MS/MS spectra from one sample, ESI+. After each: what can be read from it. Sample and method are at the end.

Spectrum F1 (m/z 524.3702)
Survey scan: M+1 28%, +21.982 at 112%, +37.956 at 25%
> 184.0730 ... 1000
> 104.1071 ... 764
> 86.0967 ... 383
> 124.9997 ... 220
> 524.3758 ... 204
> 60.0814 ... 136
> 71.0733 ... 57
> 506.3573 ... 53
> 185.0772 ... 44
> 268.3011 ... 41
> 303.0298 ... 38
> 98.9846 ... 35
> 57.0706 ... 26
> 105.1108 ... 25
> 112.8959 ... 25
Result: Lipid: LPC 18:0 (C26H54NO7P, [M+H]+). tR 407 s. CE 40.
Peak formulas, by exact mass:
  60.0814 C3H10N+
  86.0967 C5H12N+
  104.1071 C5H14NO+
  124.9997 C2H6O4P+
  184.0730 C5H15NO4P+
  524.3758 C26H55NO7P+ (precursor)

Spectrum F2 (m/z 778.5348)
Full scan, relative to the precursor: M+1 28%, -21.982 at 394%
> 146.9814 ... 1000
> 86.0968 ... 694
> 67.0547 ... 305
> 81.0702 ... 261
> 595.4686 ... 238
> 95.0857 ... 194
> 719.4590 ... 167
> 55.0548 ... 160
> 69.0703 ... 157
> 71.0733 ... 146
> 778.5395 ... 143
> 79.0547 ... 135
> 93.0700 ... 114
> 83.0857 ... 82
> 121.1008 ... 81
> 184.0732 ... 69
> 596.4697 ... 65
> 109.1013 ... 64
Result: [M+Na]+ of PC 34:3, C42H78NO8P. tR 397 s. CE 40.
Peak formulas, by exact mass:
  55.0548 C4H7+
  67.0547 C5H7+
  69.0703 C5H9+
  79.0547 C6H7+
  81.0702 C6H9+
  83.0857 C6H11+
  86.0968 C5H12N+
  93.0700 C7H9+
  95.0857 C7H11+
  109.1013 C8H13+
  121.1008 C9H13+
  146.9814 C2H5NaO4P+
  778.5395 C42H78NNaO8P+ (precursor)

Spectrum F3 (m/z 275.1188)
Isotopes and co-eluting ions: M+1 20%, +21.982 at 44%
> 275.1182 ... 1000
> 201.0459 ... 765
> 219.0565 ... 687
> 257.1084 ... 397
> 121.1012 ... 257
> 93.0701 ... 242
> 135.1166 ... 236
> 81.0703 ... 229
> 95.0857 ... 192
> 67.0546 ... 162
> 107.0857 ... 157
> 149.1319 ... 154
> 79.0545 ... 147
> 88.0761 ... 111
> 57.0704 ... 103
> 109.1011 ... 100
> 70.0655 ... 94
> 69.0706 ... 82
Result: Formula only (level 4): ion C16H20O2P+; adduct uncertain. tR 404 s. CE 40.
Peak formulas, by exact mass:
  219.0565 C12H12O2P+ loss of C4H8
  275.1182 C16H20O2P+ (precursor)

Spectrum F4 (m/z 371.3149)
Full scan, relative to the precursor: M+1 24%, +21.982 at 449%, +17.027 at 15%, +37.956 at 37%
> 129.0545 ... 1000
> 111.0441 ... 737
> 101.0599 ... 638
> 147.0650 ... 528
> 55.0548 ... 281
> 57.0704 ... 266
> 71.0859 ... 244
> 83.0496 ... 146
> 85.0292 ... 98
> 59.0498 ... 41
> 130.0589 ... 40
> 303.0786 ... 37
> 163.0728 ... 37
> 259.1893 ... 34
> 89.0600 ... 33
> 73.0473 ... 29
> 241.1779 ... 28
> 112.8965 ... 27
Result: Level 2: Di(2-ethylhexyl) adipate | C22H42O4 | [M+H]+ | CCCCC(CC)COC(=O)CCCCC(=O)OCC(CC)CCCC. tR 401 s. CE 40.
Peak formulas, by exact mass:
  55.0548 C4H7+
  57.0704 C4H9+ (*CCCC)
  59.0498 C3H7O+
  71.0859 C5H11+
  83.0496 C5H7O+
  101.0599 C5H9O2+
  111.0441 C6H7O2+
  129.0545 C6H9O3+
  147.0650 C6H11O4+

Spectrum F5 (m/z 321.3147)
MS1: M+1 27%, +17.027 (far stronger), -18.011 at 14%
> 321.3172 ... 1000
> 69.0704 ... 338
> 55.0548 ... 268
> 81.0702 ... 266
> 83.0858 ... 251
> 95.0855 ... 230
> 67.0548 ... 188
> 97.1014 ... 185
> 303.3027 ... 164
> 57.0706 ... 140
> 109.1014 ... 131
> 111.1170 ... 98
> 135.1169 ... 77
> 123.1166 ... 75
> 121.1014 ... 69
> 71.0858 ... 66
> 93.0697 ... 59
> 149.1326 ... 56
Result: The ion is C22H41O+. tR 410 s. CE 40.
Peak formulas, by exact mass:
  55.0548 C4H7+
  57.0706 C4H9+
  67.0548 C5H7+
  69.0704 C5H9+
  71.0858 C5H11+
  81.0702 C6H9+
  83.0858 C6H11+
  93.0697 C7H9+
  95.0855 C7H11+
  97.1014 C7H13+
  109.1014 C8H13+
  111.1170 C8H15+
  121.1014 C9H13+
  123.1166 C9H15+
  135.1169 C10H15+
  149.1326 C11H17+
  321.3172 C22H41O+ (precursor)

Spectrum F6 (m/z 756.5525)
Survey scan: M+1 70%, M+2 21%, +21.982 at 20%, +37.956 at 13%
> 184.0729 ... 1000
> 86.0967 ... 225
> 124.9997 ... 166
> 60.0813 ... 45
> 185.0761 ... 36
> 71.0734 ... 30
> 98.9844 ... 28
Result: PC 34:3, C42H78NO8P, [M+H]+; phosphatidylcholine by its class-specific fragments. Sum composition; the individual chains are not resolved. tR 397 s. CE 40.
Peak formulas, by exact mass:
  60.0813 C3H10N+
  86.0967 C5H12N+
  124.9997 C2H6O4P+
  184.0729 C5H15NO4P+

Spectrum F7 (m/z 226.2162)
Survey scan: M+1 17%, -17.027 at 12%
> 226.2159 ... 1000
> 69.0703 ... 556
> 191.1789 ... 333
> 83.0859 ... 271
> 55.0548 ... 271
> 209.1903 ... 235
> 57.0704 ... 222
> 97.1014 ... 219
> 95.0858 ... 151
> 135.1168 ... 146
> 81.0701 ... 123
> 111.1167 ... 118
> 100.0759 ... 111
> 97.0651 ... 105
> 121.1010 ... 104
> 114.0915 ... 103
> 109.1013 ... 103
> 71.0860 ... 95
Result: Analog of FA 18:1 amide; mass difference -56.0626, -C4H8. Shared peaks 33, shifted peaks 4. Likely C14H27NO, observed as [M+H]+. Most simply C4H8 fewer (shorter chain), position undetermined. tR 395 s. CE 40.
Peak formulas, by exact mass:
  55.0548 C4H7+
  57.0704 C4H9+
  69.0703 C5H9+
  71.0860 C5H11+
  81.0701 C6H9+
  83.0859 C6H11+
  95.0858 C7H11+
  97.0651 C6H9O+
  97.1014 C7H13+
  100.0759 C5H10NO+
  109.1013 C8H13+
  111.1167 C8H15+
  114.0915 C6H12NO+
  121.1010 C9H13+
  191.1789 C14H23+ loss of H2O + NH3
  209.1903 C14H25O+ loss of NH3
  226.2159 C14H28NO+ (precursor)

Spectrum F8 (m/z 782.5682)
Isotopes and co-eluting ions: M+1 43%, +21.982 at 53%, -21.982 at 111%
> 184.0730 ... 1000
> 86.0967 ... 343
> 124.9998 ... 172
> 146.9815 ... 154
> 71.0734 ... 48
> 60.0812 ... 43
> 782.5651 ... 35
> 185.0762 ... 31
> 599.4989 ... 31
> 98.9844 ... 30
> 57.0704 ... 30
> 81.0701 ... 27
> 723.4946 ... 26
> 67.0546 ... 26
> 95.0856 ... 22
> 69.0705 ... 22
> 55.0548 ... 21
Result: The ion is C42H82NNaO8P+. tR 400 s. CE 40.
Peak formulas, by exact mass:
  60.0812 C3H10N+
  86.0967 C5H12N+
  146.9815 C2H5NaO4P+
  782.5651 C42H82NNaO8P+ (precursor)

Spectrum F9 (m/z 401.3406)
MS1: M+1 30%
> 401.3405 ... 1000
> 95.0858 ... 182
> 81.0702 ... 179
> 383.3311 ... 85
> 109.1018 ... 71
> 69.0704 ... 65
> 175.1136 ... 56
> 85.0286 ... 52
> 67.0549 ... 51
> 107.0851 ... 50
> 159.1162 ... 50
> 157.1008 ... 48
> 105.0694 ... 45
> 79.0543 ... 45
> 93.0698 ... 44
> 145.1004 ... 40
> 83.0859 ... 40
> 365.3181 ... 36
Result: The ion is C27H45O2+. tR 406 s. CE 40.
Peak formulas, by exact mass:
  67.0549 C5H7+
  69.0704 C5H9+
  79.0543 C6H7+
  81.0702 C6H9+
  83.0859 C6H11+
  85.0286 C4H5O2+
  93.0698 C7H9+
  95.0858 C7H11+
  105.0694 C8H9+
  107.0851 C8H11+
  109.1018 C8H13+
  145.1004 C11H13+
  157.1008 C12H13+
  159.1162 C12H15+
  383.3311 C27H43O+ loss of H2O
  401.3405 C27H45O2+ (precursor)

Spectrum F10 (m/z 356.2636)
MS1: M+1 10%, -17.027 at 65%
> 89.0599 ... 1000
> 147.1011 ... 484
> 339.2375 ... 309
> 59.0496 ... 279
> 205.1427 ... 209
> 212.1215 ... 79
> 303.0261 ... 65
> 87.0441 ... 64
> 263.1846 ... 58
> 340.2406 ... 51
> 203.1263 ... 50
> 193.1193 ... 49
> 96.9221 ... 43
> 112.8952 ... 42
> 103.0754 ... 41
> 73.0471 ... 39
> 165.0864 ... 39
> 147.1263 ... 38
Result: Likely formula C16H34O7 ([M+NH4]+, ion C16H38NO7+). tR 406 s. CE 40.
Peak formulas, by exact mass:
  59.0496 C3H7O+
  87.0441 C4H7O2+
  89.0599 C4H9O2+
  103.0754 C5H11O2+
  147.1011 C7H15O3+
  263.1846 C13H27O5+ loss of C3H11NO2
  339.2375 C16H35O7+ loss of NH3
Ranked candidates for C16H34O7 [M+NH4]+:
  CC(O)COC(C)COC(C)COC(C)COCCOCCO 0.15
  OCCCOCCCOCCCOCCCOCCOCCO (in silico) 0.04
  something else 0.81

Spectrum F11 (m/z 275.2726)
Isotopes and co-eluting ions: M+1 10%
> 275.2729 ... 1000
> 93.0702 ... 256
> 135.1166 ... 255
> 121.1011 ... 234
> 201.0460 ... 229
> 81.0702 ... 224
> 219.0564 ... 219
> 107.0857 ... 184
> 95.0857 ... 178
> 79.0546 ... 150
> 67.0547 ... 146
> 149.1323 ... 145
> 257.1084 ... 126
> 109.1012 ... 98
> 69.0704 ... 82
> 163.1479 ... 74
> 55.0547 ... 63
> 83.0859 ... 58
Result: The ion is C20H35+. tR 401 s. CE 40.
Peak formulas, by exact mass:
  55.0547 C4H7+
  67.0547 C5H7+
  69.0704 C5H9+
  79.0546 C6H7+
  81.0702 C6H9+
  83.0859 C6H11+
  93.0702 C7H9+
  95.0857 C7H11+
  107.0857 C8H11+
  109.1012 C8H13+
  121.1011 C9H13+
  135.1166 C10H15+
  149.1323 C11H17+
  163.1479 C12H19+
  275.2729 C20H35+ (precursor)

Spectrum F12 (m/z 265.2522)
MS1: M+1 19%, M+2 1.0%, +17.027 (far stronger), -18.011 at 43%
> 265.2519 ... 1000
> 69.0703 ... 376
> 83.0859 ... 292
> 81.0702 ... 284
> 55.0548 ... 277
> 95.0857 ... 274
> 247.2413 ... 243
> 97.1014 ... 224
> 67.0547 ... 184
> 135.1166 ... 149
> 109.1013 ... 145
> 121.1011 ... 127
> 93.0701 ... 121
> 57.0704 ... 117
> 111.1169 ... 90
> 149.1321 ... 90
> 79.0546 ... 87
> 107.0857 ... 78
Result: The ion is C18H33O+. tR 395 s. CE 40.
Peak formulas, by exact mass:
  55.0548 C4H7+
  57.0704 C4H9+
  67.0547 C5H7+
  69.0703 C5H9+
  79.0546 C6H7+
  81.0702 C6H9+
  83.0859 C6H11+
  93.0701 C7H9+
  95.0857 C7H11+
  97.1014 C7H13+
  107.0857 C8H11+
  109.1013 C8H13+
  111.1169 C8H15+
  121.1011 C9H13+
  135.1166 C10H15+
  149.1321 C11H17+
  247.2413 C18H31+ loss of H2O
  265.2519 C18H33O+ (precursor)

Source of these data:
Source: Homo sapiens
Instrument: Thermo Q Exactive HF-X Orbitrap
Sample: material: gastric cancer cells; genotype: non-targeting control shRNA; strain: SNU-668 Erastin-resistant; method: positive ion mode; sample source: NC5
Study: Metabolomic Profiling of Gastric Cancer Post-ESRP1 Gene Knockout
